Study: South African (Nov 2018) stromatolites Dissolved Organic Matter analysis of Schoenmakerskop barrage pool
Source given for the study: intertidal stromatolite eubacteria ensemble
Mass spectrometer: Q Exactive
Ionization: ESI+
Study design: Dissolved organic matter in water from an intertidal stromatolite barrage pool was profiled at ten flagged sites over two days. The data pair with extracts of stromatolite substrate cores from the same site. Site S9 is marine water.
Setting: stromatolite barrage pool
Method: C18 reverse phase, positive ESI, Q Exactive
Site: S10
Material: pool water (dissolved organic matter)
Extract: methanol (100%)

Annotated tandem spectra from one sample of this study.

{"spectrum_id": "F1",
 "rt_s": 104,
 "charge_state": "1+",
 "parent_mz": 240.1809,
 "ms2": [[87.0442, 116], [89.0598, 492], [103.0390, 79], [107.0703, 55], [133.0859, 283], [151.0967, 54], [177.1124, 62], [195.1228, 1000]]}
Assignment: C10H26NO5+; most likely C10H22O5 as [M+NH4]+. No structure assigned. Likely class: Organooxygen compounds. Confidence 0.94.
Structure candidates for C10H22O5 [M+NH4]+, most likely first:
  43% 3,6,9,12-Tetraoxatetradecan-1-ol, CCOCCOCCOCCOCCO
  57% none of these
Assigned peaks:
  m/z 87.0442 C4H7O2+ loss of C6H19NO3
  m/z 89.0598 C4H9O2+ loss of C6H17NO3
  m/z 103.0390 C4H7O3+ loss of C6H19NO2
  m/z 107.0703 C4H11O3+ loss of C6H15NO2
  m/z 151.0967 C6H15O4+ loss of C4H11NO
  m/z 177.1124 C8H17O4+ loss of C2H9NO
  m/z 195.1228 C8H19O5+ loss of C2H7N

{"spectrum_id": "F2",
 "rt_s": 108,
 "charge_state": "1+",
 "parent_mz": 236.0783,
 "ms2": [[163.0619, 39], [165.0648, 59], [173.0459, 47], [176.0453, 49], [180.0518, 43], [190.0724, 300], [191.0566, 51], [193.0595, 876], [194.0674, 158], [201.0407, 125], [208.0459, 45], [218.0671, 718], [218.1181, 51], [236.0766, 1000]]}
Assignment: C9H10N5O3+; most likely C9H9N5O3 as [M+H]+. No structure assigned. Likely class: Pteridines and derivatives. Confidence 0.95.
Structure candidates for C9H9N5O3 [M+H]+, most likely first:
  25% 2-amino-6-(1-hydroxy-2-oxopropyl)-3H-pteridin-4-one, CC(=O)C(O)c1cnc2nc(N)[nH]c(=O)c2n1
  7% CC(O)=Cc1nc2c(=O)[nH]c(N)nc2[nH]c1=O
  68% none of these
Assigned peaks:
  m/z 163.0619 C7H7N4O+ loss of C2H3NO2
  m/z 173.0459 C8H5N4O+ loss of CH5NO2
  m/z 176.0453 C8H6N3O2+ loss of CH4N2O
  m/z 180.0518 C6H6N5O2+ loss of C3H4O
  m/z 190.0724 C8H8N5O+ loss of CH2O2
  m/z 191.0566 C8H7N4O2+ loss of CH3NO
  m/z 193.0595 C7H7N5O2+•
  m/z 194.0674 C7H8N5O2+ loss of C2H2O
  m/z 201.0407 C9H5N4O2+ loss of H2O + NH3
  m/z 208.0459 C7H6N5O3+ loss of C2H4
  m/z 218.0671 C9H8N5O2+ loss of H2O
  m/z 236.0766 C9H10N5O3+ (precursor)

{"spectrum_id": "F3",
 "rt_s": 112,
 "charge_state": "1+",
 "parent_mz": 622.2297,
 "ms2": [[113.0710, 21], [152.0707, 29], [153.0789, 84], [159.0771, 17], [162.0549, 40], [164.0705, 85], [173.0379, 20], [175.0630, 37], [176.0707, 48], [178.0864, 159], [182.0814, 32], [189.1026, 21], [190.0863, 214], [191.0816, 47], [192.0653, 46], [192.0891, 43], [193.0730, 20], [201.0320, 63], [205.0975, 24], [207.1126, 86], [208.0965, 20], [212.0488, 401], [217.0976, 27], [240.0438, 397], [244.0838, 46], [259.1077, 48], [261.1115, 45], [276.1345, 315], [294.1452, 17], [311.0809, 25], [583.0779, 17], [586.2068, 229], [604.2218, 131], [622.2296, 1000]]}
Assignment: Formula only (level 4): C29H34F3N5O5S, [M+H]+.
Assigned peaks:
  m/z 113.0710 C5H9N2O+
  m/z 152.0707 C8H10NO2+
  m/z 159.0771 C6H11N2O3+
  m/z 162.0549 C9H8NO2+
  m/z 164.0705 C9H10NO2+
  m/z 176.0707 C10H10NO2+
  m/z 190.0863 C11H12NO2+
  m/z 191.0816 C10H11N2O2+
  m/z 193.0730 C5H10FN4O3+
  m/z 207.1126 C11H15N2O2+
  m/z 586.2068 C29H32F2N4O5S+•
  m/z 604.2218 C29H33F3N5O4S+ loss of H2O
  m/z 622.2296 C29H35F3N5O5S+ (precursor)

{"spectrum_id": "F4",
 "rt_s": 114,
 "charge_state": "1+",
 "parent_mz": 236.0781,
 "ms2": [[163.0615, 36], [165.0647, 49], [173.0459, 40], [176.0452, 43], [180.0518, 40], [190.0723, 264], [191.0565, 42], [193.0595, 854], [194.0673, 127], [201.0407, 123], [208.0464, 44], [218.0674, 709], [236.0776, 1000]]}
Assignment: C9H10N5O3+; most likely C9H9N5O3 as [M+H]+. No structure assigned. Likely class: Pteridines and derivatives. Confidence 0.95.
Structure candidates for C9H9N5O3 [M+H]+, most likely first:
  25% 2-amino-6-(1-hydroxy-2-oxopropyl)-3H-pteridin-4-one, CC(=O)C(O)c1cnc2nc(N)[nH]c(=O)c2n1
  7% CC(O)=Cc1nc2c(=O)[nH]c(N)nc2[nH]c1=O
  68% none of these
Assigned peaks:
  m/z 163.0615 C7H7N4O+ loss of C2H3NO2
  m/z 173.0459 C8H5N4O+ loss of CH5NO2
  m/z 176.0452 C8H6N3O2+ loss of CH4N2O
  m/z 180.0518 C6H6N5O2+ loss of C3H4O
  m/z 190.0723 C8H8N5O+ loss of CH2O2
  m/z 191.0565 C8H7N4O2+ loss of CH3NO
  m/z 193.0595 C7H7N5O2+•
  m/z 194.0673 C7H8N5O2+ loss of C2H2O
  m/z 201.0407 C9H5N4O2+ loss of H2O + NH3
  m/z 208.0464 C7H6N5O3+ loss of C2H4
  m/z 218.0674 C9H8N5O2+ loss of H2O
  m/z 236.0776 C9H10N5O3+ (precursor)

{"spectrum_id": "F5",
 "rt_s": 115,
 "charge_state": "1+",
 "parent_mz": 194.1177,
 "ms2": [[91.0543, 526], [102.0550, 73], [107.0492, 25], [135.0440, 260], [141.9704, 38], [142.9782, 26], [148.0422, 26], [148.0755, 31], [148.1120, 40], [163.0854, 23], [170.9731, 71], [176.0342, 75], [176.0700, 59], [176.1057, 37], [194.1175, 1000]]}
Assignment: Ion formula C11H16NO2+; adduct and structure open. Confidence 1.00.
Structure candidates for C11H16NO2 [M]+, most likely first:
  6% benzyl-(carboxymethyl)-dimethylazanium, C[N+](C)(CC(=O)O)Cc1ccccc1
  4% (4-carboxyphenyl)methyl-trimethylazanium, C[N+](C)(C)Cc1ccc(C(=O)O)cc1
  90% none of these
Assigned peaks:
  m/z 91.0543 C7H7+ loss of C4H9NO2
  m/z 102.0550 C4H8NO2+ loss of C7H8
  m/z 107.0492 C7H7O+ loss of C4H9NO
  m/z 135.0440 C8H7O2+ loss of C3H9N
  m/z 148.0755 C9H10NO+ loss of C2H6O
  m/z 148.1120 C10H14N+ loss of CH2O2
  m/z 194.1175 C11H16NO2+ (precursor)

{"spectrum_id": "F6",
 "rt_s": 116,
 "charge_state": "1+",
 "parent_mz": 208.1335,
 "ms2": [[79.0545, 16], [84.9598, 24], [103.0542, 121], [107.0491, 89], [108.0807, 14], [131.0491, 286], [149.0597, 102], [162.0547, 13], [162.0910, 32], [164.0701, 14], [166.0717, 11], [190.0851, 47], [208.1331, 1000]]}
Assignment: Ion formula C12H18NO2+; adduct and structure open. Confidence 1.00.
Assigned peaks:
  m/z 79.0545 C6H7+ loss of C6H11NO2
  m/z 103.0542 C8H7+ loss of C4H11NO2
  m/z 107.0491 C7H7O+ loss of C5H11NO
  m/z 108.0807 C7H10N+ loss of C5H8O2
  m/z 131.0491 C9H7O+ loss of C3H11NO
  m/z 149.0597 C9H9O2+ loss of C3H9N
  m/z 162.0910 C10H12NO+ loss of C2H6O
  m/z 164.0701 C9H10NO2+ loss of C3H8
  m/z 208.1331 C12H18NO2+ (precursor)

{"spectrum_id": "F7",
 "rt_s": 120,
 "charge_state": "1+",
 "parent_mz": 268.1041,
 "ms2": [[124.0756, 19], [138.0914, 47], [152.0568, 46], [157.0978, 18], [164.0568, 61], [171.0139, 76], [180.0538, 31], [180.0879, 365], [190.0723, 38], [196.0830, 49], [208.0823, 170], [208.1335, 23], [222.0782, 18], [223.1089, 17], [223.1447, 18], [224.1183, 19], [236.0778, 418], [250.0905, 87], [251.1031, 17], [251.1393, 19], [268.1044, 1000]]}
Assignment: C10H14N5O4+; most likely C10H13N5O4 as [M+H]+. No structure assigned. Confidence 0.79.
Assigned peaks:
  m/z 124.0756 C7H10NO+ loss of C3H4N4O3
  m/z 138.0914 C8H12NO+ loss of C2H2N4O3
  m/z 152.0568 C5H6N5O+ loss of C5H8O3
  m/z 157.0978 C7H13N2O2+ loss of C3HN3O2
  m/z 164.0568 C6H6N5O+ loss of C4H8O3
  m/z 171.0139 C4H3N4O4+ loss of C6H11N
  m/z 180.0879 C7H10N5O+ loss of C3H4O3
  m/z 190.0723 C8H8N5O+ loss of C2H6O3
  m/z 196.0830 C7H10N5O2+ loss of C3H4O2
  m/z 208.0823 C8H10N5O2+ loss of C2H4O2
  m/z 236.0778 C9H10N5O3+ loss of CH4O
  m/z 268.1044 C10H14N5O4+ (precursor)

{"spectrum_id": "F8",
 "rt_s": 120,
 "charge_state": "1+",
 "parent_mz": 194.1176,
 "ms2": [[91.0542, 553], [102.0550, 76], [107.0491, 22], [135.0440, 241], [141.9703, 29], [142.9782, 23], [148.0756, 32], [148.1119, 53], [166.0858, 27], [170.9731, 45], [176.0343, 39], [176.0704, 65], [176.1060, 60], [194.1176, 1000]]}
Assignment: Ion formula C11H16NO2+; adduct and structure open. Confidence 0.99.
Assigned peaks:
  m/z 91.0542 C7H7+ loss of C4H9NO2
  m/z 102.0550 C4H8NO2+ loss of C7H8
  m/z 107.0491 C7H7O+ loss of C4H9NO
  m/z 135.0440 C8H7O2+ loss of C3H9N
  m/z 148.0756 C9H10NO+ loss of C2H6O
  m/z 148.1119 C10H14N+ loss of CH2O2
  m/z 166.0858 C9H12NO2+ loss of C2H4
  m/z 176.1060 C11H14NO+ loss of H2O
  m/z 194.1176 C11H16NO2+ (precursor)

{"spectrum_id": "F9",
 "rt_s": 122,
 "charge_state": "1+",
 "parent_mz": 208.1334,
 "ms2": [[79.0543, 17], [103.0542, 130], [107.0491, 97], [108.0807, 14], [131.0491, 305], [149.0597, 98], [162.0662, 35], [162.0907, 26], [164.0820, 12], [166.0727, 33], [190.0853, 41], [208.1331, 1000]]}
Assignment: Ion formula C12H18NO2+; adduct and structure open. Confidence 1.00.
Assigned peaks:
  m/z 79.0543 C6H7+ loss of C6H11NO2
  m/z 103.0542 C8H7+ loss of C4H11NO2
  m/z 107.0491 C7H7O+ loss of C5H11NO
  m/z 108.0807 C7H10N+ loss of C5H8O2
  m/z 131.0491 C9H7O+ loss of C3H11NO
  m/z 149.0597 C9H9O2+ loss of C3H9N
  m/z 162.0907 C10H12NO+ loss of C2H6O
  m/z 208.1331 C12H18NO2+ (precursor)

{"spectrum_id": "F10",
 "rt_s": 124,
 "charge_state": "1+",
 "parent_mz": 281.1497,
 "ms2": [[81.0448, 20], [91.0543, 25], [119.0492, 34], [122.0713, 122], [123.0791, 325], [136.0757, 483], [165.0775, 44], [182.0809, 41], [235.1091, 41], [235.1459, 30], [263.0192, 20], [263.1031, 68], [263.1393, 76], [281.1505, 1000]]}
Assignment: C14H21N2O4+; most likely C14H20N2O4 as [M+H]+. No structure assigned. Likely class: Carboxylic acids and derivatives. Confidence 0.96.
Assigned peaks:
  m/z 81.0448 C4H5N2+
  m/z 91.0543 C7H7+ loss of C7H14N2O4
  m/z 119.0492 C8H7O+ loss of C6H14N2O3
  m/z 136.0757 C8H10NO+ loss of C6H11NO3
  m/z 182.0809 C9H12NO3+ loss of C5H9NO
  m/z 263.1393 C14H19N2O3+ loss of H2O
  m/z 281.1505 C14H21N2O4+ (precursor)

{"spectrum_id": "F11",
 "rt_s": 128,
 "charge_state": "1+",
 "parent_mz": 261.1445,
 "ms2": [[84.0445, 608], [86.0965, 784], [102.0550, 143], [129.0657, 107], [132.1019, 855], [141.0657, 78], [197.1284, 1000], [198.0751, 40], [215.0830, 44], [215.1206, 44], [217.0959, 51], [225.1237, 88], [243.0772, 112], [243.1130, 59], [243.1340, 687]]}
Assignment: Ion formula C11H21N2O5+; adduct and structure open. Likely class: Carboxylic acids and derivatives. Confidence 1.00.
Assigned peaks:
  m/z 84.0445 C4H6NO+ loss of C7H15NO4
  m/z 86.0965 C5H12N+ loss of C6H9NO5
  m/z 102.0550 C4H8NO2+ loss of C7H13NO3
  m/z 129.0657 C5H9N2O2+ loss of C6H12O3
  m/z 132.1019 C6H14NO2+ loss of C5H7NO3
  m/z 141.0657 C6H9N2O2+ loss of C5H12O3
  m/z 197.1284 C10H17N2O2+ loss of CH2O2 + H2O
  m/z 198.0751 C9H12NO4+ loss of C2H9NO
  m/z 225.1237 C11H17N2O3+ loss of 2 H2O
  m/z 243.1340 C11H19N2O4+ loss of H2O

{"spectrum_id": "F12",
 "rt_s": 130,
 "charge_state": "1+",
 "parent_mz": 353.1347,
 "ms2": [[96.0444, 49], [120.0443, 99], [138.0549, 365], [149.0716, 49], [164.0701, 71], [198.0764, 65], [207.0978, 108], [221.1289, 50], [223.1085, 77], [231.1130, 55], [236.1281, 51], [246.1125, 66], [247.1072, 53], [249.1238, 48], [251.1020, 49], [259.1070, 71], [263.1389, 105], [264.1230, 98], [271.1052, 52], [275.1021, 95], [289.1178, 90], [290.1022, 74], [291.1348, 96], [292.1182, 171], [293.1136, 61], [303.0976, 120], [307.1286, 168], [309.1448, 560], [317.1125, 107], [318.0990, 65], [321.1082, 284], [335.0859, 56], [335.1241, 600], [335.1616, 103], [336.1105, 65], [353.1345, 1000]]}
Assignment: Ion formula C16H21N2O7+; adduct and structure open. Confidence 0.98.
Assigned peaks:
  m/z 96.0444 C5H6NO+
  m/z 120.0443 C7H6NO+
  m/z 138.0549 C7H8NO2+
  m/z 149.0716 C8H9N2O+
  m/z 164.0701 C9H10NO2+ loss of C7H11NO5
  m/z 198.0764 C9H12NO4+ loss of C7H9NO3
  m/z 207.0978 C7H15N2O5+ loss of C9H6O2
  m/z 221.1289 C12H17N2O2+ loss of C4H4O5
  m/z 223.1085 C11H15N2O3+ loss of C5H6O4
  m/z 231.1130 C13H15N2O2+ loss of C3H6O5
  m/z 236.1281 C13H18NO3+ loss of C3H3NO4
  m/z 246.1125 C14H16NO3+ loss of C2H5NO4
  m/z 247.1072 C13H15N2O3+ loss of C3H6O4
  m/z 249.1238 C13H17N2O3+ loss of C3H4O4
  m/z 251.1020 C12H15N2O4+ loss of C4H6O3
  m/z 259.1070 C14H15N2O3+ loss of C2H6O4
  m/z 263.1389 C14H19N2O3+ loss of C2H2O4
  m/z 264.1230 C14H18NO4+ loss of C2H3NO3
  m/z 275.1021 C14H15N2O4+ loss of C2H6O3
  m/z 289.1178 C15H17N2O4+ loss of CH2O2 + H2O
  m/z 290.1022 C15H16NO5+ loss of CH5NO2
  m/z 291.1348 C15H19N2O4+ loss of CH2O3
  m/z 292.1182 C15H18NO5+ loss of CH3NO2
  m/z 293.1136 C14H17N2O5+ loss of C2H4O2
  m/z 303.0976 C15H15N2O5+ loss of CH6O2
  m/z 307.1286 C15H19N2O5+ loss of CH2O2
  m/z 309.1448 C15H21N2O5+ loss of CO2
  m/z 317.1125 C16H17N2O5+ loss of 2 H2O
  m/z 321.1082 C15H17N2O6+ loss of CH4O
  m/z 335.1241 C16H19N2O6+ loss of H2O
  m/z 353.1345 C16H21N2O7+ (precursor)

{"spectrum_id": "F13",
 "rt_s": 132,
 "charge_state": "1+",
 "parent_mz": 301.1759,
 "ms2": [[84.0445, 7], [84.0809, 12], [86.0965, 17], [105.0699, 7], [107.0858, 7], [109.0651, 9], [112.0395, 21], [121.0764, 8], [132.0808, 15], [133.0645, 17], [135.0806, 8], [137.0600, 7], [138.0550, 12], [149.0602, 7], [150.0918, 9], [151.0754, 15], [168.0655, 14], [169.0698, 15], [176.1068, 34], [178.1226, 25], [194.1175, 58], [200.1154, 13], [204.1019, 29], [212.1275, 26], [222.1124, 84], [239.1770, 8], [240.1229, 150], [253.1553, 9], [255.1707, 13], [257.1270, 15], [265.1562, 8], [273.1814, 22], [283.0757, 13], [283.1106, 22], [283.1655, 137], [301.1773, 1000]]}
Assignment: Ion formula C14H25N2O5+; adduct and structure open. Confidence 0.94.
Assigned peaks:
  m/z 84.0445 C4H6NO+
  m/z 84.0809 C5H10N+
  m/z 86.0965 C5H12N+
  m/z 105.0699 C8H9+ loss of C6H16N2O5
  m/z 107.0858 C8H11+ loss of C6H14N2O5
  m/z 109.0651 C7H9O+ loss of C7H16N2O4
  m/z 112.0395 C5H6NO2+ loss of C9H19NO3
  m/z 121.0764 C7H9N2+ loss of C7H16O5
  m/z 132.0808 C9H10N+ loss of C5H15NO5
  m/z 133.0645 C9H9O+ loss of C5H16N2O4
  m/z 135.0806 C9H11O+ loss of C5H14N2O4
  m/z 137.0600 C8H9O2+ loss of C6H16N2O3
  m/z 138.0550 C7H8NO2+ loss of C7H17NO3
  m/z 149.0602 C9H9O2+ loss of C5H16N2O3
  m/z 150.0918 C9H12NO+ loss of C5H13NO4
  m/z 151.0754 C9H11O2+ loss of C5H14N2O3
  m/z 168.0655 C8H10NO3+ loss of C6H15NO2
  m/z 176.1068 C11H14NO+ loss of C3H11NO4
  m/z 178.1226 C11H16NO+ loss of C3H9NO4
  m/z 194.1175 C11H16NO2+ loss of C3H9NO3
  m/z 204.1019 C12H14NO2+ loss of C2H11NO3
  m/z 212.1275 C11H18NO3+ loss of C3H7NO2
  m/z 222.1124 C12H16NO3+ loss of C2H9NO2
  m/z 240.1229 C12H18NO4+ loss of C2H7NO
  m/z 253.1553 C13H21N2O3+ loss of CH4O2
  m/z 255.1707 C13H23N2O3+ loss of CH2O2
  m/z 273.1814 C13H25N2O4+ loss of CO
  m/z 283.1655 C14H23N2O4+ loss of H2O
  m/z 301.1773 C14H25N2O5+ (precursor)

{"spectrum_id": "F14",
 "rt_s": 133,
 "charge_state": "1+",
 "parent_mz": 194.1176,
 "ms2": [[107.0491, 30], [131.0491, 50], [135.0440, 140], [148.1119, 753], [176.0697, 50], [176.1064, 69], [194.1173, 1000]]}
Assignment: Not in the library, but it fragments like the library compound (CCNC(Cc1ccc(O)c(O)c1)C(=O)O) offset by -31.9898 = -O2. Likely C11H15NO2, observed as [M+H]+. The formula is firmer than the structure.
Assigned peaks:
  m/z 107.0491 C7H7O+ loss of C4H9NO
  m/z 131.0491 C9H7O+ loss of C2H9NO
  m/z 135.0440 C8H7O2+ loss of C3H9N
  m/z 148.1119 C10H14N+ loss of CH2O2
  m/z 176.1064 C11H14NO+ loss of H2O
  m/z 194.1173 C11H16NO2+ (precursor)

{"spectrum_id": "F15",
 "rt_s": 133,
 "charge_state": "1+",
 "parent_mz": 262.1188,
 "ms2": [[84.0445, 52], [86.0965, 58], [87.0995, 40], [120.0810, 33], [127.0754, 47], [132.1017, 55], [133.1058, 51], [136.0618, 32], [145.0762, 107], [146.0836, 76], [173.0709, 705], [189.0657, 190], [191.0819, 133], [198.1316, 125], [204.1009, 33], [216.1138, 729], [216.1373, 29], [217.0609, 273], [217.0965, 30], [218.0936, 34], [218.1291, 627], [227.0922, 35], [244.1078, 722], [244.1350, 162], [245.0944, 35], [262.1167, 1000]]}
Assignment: C13H16N3O3+; most likely C13H15N3O3 as [M+H]+. No structure assigned. Confidence 0.80.
Assigned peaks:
  m/z 84.0445 C4H6NO+ loss of C9H10N2O2
  m/z 86.0965 C5H12N+ loss of C8H4N2O3
  m/z 120.0810 C8H10N+ loss of C5H6N2O3
  m/z 127.0754 C7H11O2+ loss of C6H5N3O
  m/z 145.0762 C9H9N2+ loss of C4H7NO3
  m/z 146.0836 C9H10N2+•
  m/z 173.0709 C10H9N2O+ loss of C3H7NO2
  m/z 189.0657 C10H9N2O2+ loss of C3H7NO
  m/z 191.0819 C10H11N2O2+ loss of C3H5NO
  m/z 216.1138 C12H14N3O+ loss of CH2O2
  m/z 217.0609 C11H9N2O3+ loss of C2H7N
  m/z 217.0965 C12H13N2O2+ loss of CH3NO
  m/z 218.1291 C12H16N3O+ loss of CO2
  m/z 244.1078 C13H14N3O2+ loss of H2O
  m/z 262.1167 C13H16N3O3+ (precursor)

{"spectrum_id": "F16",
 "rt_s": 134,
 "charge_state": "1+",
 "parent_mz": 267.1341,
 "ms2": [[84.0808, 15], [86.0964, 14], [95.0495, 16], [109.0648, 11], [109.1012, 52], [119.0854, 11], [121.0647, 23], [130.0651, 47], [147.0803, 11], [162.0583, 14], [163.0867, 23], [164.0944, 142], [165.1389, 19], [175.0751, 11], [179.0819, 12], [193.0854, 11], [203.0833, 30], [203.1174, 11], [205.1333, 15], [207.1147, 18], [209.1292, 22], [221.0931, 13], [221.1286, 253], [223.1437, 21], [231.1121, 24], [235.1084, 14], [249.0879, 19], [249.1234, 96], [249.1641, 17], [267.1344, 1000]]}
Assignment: C13H19N2O4+; most likely C13H18N2O4 as [M+H]+. No structure assigned. Confidence 0.72.
Assigned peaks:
  m/z 84.0808 C5H10N+ loss of C8H9NO4
  m/z 86.0964 C5H12N+ loss of C8H7NO4
  m/z 95.0495 C6H7O+ loss of C7H12N2O3
  m/z 109.0648 C7H9O+ loss of C6H10N2O3
  m/z 109.1012 C8H13+ loss of C5H6N2O4
  m/z 119.0854 C9H11+ loss of C4H8N2O4
  m/z 121.0647 C8H9O+ loss of C5H10N2O3
  m/z 130.0651 C9H8N+ loss of C4H11NO4
  m/z 147.0803 C10H11O+ loss of C3H8N2O3
  m/z 163.0867 C9H11N2O+ loss of C4H8O3
  m/z 164.0944 C9H12N2O+•
  m/z 165.1389 C10H17N2+ loss of C3H2O4
  m/z 175.0751 C11H11O2+ loss of C2H8N2O2
  m/z 179.0819 C9H11N2O2+ loss of C4H8O2
  m/z 193.0854 C11H13O3+ loss of C2H6N2O
  m/z 203.1174 C12H15N2O+ loss of CH2O2 + H2O
  m/z 205.1333 C12H17N2O+ loss of CH2O3
  m/z 209.1292 C11H17N2O2+ loss of C2H2O2
  m/z 221.1286 C12H17N2O2+ loss of CH2O2
  m/z 223.1437 C12H19N2O2+ loss of CO2
  m/z 231.1121 C13H15N2O2+ loss of 2 H2O
  m/z 235.1084 C12H15N2O3+ loss of CH4O
  m/z 249.1234 C13H17N2O3+ loss of H2O
  m/z 267.1344 C13H19N2O4+ (precursor)

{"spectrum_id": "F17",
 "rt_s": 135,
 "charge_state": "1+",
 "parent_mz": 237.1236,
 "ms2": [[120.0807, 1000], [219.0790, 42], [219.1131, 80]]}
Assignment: C12H17N2O3+; most likely C12H16N2O3 as [M+H]+. No structure assigned. Likely class: Carboxylic acids and derivatives. Confidence 0.95.
Structure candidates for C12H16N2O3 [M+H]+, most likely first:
  14% 2-(ethylcarbamoylamino)-3-phenylpropanoic acid, CCNC(=O)NC(Cc1ccccc1)C(=O)O
  11% Ala-phe, CC(N)C(=O)NC(Cc1ccccc1)C(=O)O
  5% beta-Ala-Phe, NCCC(=O)NC(Cc1ccccc1)C(=O)O
  70% none of these
Assigned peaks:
  m/z 120.0807 C8H10N+ loss of C4H7NO3
  m/z 219.1131 C12H15N2O2+ loss of H2O

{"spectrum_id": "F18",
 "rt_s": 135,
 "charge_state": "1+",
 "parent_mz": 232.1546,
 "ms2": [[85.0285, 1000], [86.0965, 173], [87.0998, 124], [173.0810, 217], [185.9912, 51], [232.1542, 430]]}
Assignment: acylcarnitine; CAR 4:0; C11H21NO4; [M+H]+.
Assigned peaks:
  m/z 85.0285 C4H5O2+ loss of C7H17NO2
  m/z 86.0965 C5H12N+ loss of C6H10O4
  m/z 173.0810 C8H13O4+ loss of C3H9N
  m/z 232.1542 C11H22NO4+ (precursor)
